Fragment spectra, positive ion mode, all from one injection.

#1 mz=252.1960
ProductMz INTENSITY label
83.0863   73        C6H11+
95.0862   29        C7H11+
97.0291   32        C5H5O2+
109.0290  50        C6H5O2+
110.0605  39        C6H8NO+
119.0859  47        C9H11+
133.1015  35        C10H13+
151.0756  38        C9H11O2+
189.1640  73        C14H21+ (loss of CH5NO2)
206.1904  44        C14H24N+ (loss of CH2O2)
217.1587  39        C15H21O+ (loss of H2O + NH3)
234.1853  100       C15H24NO+ (loss of H2O)
235.1692  34        C15H23O2+ (loss of NH3)
252.1961  47        precursor
Composition C15H26NO2+; not identified further. RT = 50.1 min

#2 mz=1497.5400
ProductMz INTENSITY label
122.0605  23        C7H8NO+
130.0654  28        C9H8N+
159.0919  100       C10H11N2+
225.1021  12        C14H13N2O+
237.0868  12        C11H13N2O4+
265.1189  16
305.0767  25
330.1447  14
423.2034  33
451.1989  11
469.2109  13
566.2240  23
584.2377  12
681.2512  24
Ion C67H81N14O26+, likely [M+H]+ of C67H80N14O26; structure open. Likely class: Peptidomimetics. RT = 50.1 min.
Candidates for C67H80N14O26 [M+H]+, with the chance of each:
  Calcium-dependent antibiotic, CCCC1OC1C(=O)NC(CO)C(=O)NC1C(=O)NC(Cc2c[nH]c3ccccc23)C(=O)NC(CC(=O)O)C(=O)NC(CC(=O)O)C(=O)NC(c2ccc(O)cc2)C(=O)NC(CC(=O)O)C(=O)NCC(=O)NC(C(O)C(N)=O)C(=O)NC(C(C)CC(=O)O)C(=O)NC(Cc2c[nH]c3ccccc23)C(=O)OC1C: 0.47
  other: 0.53

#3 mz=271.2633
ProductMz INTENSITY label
57.0710   50        C4H9+
69.0709   21        C5H9+
71.0865   32        C5H11+
81.0706   9         C6H9+
83.0863   18        C6H11+
85.1020   17        C6H13+
95.0861   10        C7H11+
97.1019   13        C7H13+
103.0760  37        C5H11O2+
111.0808  8         C7H11O+
117.0914  19        C6H13O2+
208.1778  8
236.1728  14
271.2631  100       precursor
Ion C17H35O2+, likely [M+H]+ of C17H34O2; structure open. Likely class: Fatty Acyls. RT = 50.1 min.
Candidates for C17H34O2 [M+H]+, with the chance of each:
  Methyl hexadecanoate, CCCCCCCCCCCCCCCC(=O)OC: 0.38
  other: 0.62

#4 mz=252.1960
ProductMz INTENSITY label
81.0707   25        C6H9+
83.0864   61        C6H11+
95.0863   29        C7H11+
97.0292   30        C5H5O2+
109.0291  45        C6H5O2+
119.0860  39        C9H11+
133.1014  35        C10H13+
151.0754  28        C9H11O2+
189.1639  67        C14H21+ (loss of CH5NO2)
206.1904  44        C14H24N+ (loss of CH2O2)
217.1586  49        C15H21O+ (loss of H2O + NH3)
234.1853  100       C15H24NO+ (loss of H2O)
235.1693  27        C15H23O2+ (loss of NH3)
252.1958  41        precursor
Composition C15H26NO2+; not identified further. RT = 50.1 min

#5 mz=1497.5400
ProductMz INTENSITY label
122.0604  26        C7H8NO+
130.0654  24        C9H8N+
132.0812  10        C9H10N+
159.0919  100       C10H11N2+
188.0700  10
225.1027  11        C14H13N2O+
237.0871  12        C11H13N2O4+
265.1183  15        C13H17N2O4+
305.0772  22
330.1448  16
423.2041  32
469.2085  14
566.2242  19
681.2535  20
Ion C67H81N14O26+, likely [M+H]+ of C67H80N14O26; structure open. Likely class: Peptidomimetics. RT = 50.1 min.
Candidates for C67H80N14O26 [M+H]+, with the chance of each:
  Calcium-dependent antibiotic, CCCC1OC1C(=O)NC(CO)C(=O)NC1C(=O)NC(Cc2c[nH]c3ccccc23)C(=O)NC(CC(=O)O)C(=O)NC(CC(=O)O)C(=O)NC(c2ccc(O)cc2)C(=O)NC(CC(=O)O)C(=O)NCC(=O)NC(C(O)C(N)=O)C(=O)NC(C(C)CC(=O)O)C(=O)NC(Cc2c[nH]c3ccccc23)C(=O)OC1C: 0.47
  other: 0.53

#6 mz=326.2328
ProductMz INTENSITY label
168.0657  12        C8H10NO3+
234.1864  6         C15H24NO+ (loss of C3H8O3)
234.2217  37        C16H28N+ (loss of C2H4O4)
262.2165  100       C17H28NO+ (loss of CH2O2 + H2O)
280.2270  11        C17H30NO2+ (loss of CH2O2)
290.2110  19        C18H28NO2+ (loss of 2 H2O)
308.2219  90        C18H30NO3+ (loss of H2O)
326.2322  26        precursor
Ion C18H32NO4+, likely [M+H]+ of C18H31NO4; structure open. RT = 50.1 min

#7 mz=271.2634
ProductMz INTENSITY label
57.0710   57        C4H9+
69.0708   23        C5H9+
71.0865   34        C5H11+
81.0707   10        C6H9+
83.0864   21        C6H11+
85.1021   19        C6H13+
95.0861   10        C7H11+
97.0655   9         C6H9O+
97.1019   15        C7H13+
103.0760  32        C5H11O2+
117.0914  14        C6H13O2+
208.1782  9
236.1730  17
271.2633  100       precursor
Ion C17H35O2+, likely [M+H]+ of C17H34O2; structure open. RT = 50.1 min.
Candidates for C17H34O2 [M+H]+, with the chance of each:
  Methyl hexadecanoate, CCCCCCCCCCCCCCCC(=O)OC: 0.37
  other: 0.63

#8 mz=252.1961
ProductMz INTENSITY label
81.0707   26        C6H9+
83.0863   70        C6H11+
97.0291   27        C5H5O2+
109.0289  38        C6H5O2+
110.0606  33        C6H8NO+
119.0857  40        C9H11+
133.1013  32        C10H13+
151.0755  25        C9H11O2+
189.1638  62        C14H21+ (loss of CH5NO2)
206.1903  44        C14H24N+ (loss of CH2O2)
217.1588  39        C15H21O+ (loss of H2O + NH3)
234.1852  100       C15H24NO+ (loss of H2O)
235.1697  28        C15H23O2+ (loss of NH3)
252.1961  34        precursor
Composition C15H26NO2+; not identified further. RT = 50.1 min

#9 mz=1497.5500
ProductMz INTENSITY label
122.0604  28        C7H8NO+
130.0656  23        C9H8N+
132.0811  11        C9H10N+
159.0918  100       C10H11N2+
225.1022  13        C14H13N2O+
237.0863  12
265.1183  10        C13H17N2O4+
285.0860  11        C11H9N8O2+
305.0771  21        C14H13N2O6+
330.1451  13        C17H20N3O4+
423.2039  32
469.2125  13
566.2258  15
681.2513  23
Composition C67H81N14O26+; not identified further. Likely class: Peptidomimetics. RT = 50.1 min

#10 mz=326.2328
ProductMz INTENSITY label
122.0604  4
168.0655  11        C8H10NO3+
234.1860  6         C15H24NO+ (loss of C3H8O3)
234.2216  34        C16H28N+ (loss of C2H4O4)
262.2167  100       C17H28NO+ (loss of CH2O2 + H2O)
280.2276  11        C17H30NO2+ (loss of CH2O2)
290.2115  20        C18H28NO2+ (loss of 2 H2O)
308.2219  97        C18H30NO3+ (loss of H2O)
326.2323  31        precursor
Ion C18H32NO4+, likely [M+H]+ of C18H31NO4; structure open. RT = 50.1 min

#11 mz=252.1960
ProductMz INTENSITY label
83.0864   76        C6H11+
95.0862   30        C7H11+
97.1018   30        C7H13+
109.0290  44        C6H5O2+
110.0607  33        C6H8NO+
119.0859  49        C9H11+
133.1013  33        C10H13+
151.0756  36        C9H11O2+
189.1640  75        C14H21+ (loss of CH5NO2)
206.1904  46        C14H24N+ (loss of CH2O2)
217.1586  44        C15H21O+ (loss of H2O + NH3)
234.1853  100       C15H24NO+ (loss of H2O)
235.1697  41        C15H23O2+ (loss of NH3)
252.1958  42        precursor
Composition C15H26NO2+; not identified further. RT = 50.1 min

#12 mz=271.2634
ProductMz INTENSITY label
55.0552   12        C4H7+
57.0710   56        C4H9+
69.0708   24        C5H9+
71.0865   29        C5H11+
81.0707   11        C6H9+
83.0863   21        C6H11+
85.1020   17        C6H13+
95.0862   11        C7H11+
97.1019   16        C7H13+
103.0759  33        C5H11O2+
117.0914  25        C6H13O2+
208.1781  12
236.1727  23
271.2632  100       precursor
Ion C17H35O2+, likely [M+H]+ of C17H34O2; structure open. Likely class: Fatty Acyls. RT = 50.1 min.
Candidates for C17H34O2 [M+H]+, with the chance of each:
  Methyl hexadecanoate, CCCCCCCCCCCCCCCC(=O)OC: 0.37
  other: 0.63

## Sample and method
Source: Streptomyces coelicolor
MS platform: Diones UltiMate 3000
Preparation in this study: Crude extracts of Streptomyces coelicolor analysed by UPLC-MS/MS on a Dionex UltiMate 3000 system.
Title: Streptomyces data August 2019
Tags: Streptomyces
MassIVE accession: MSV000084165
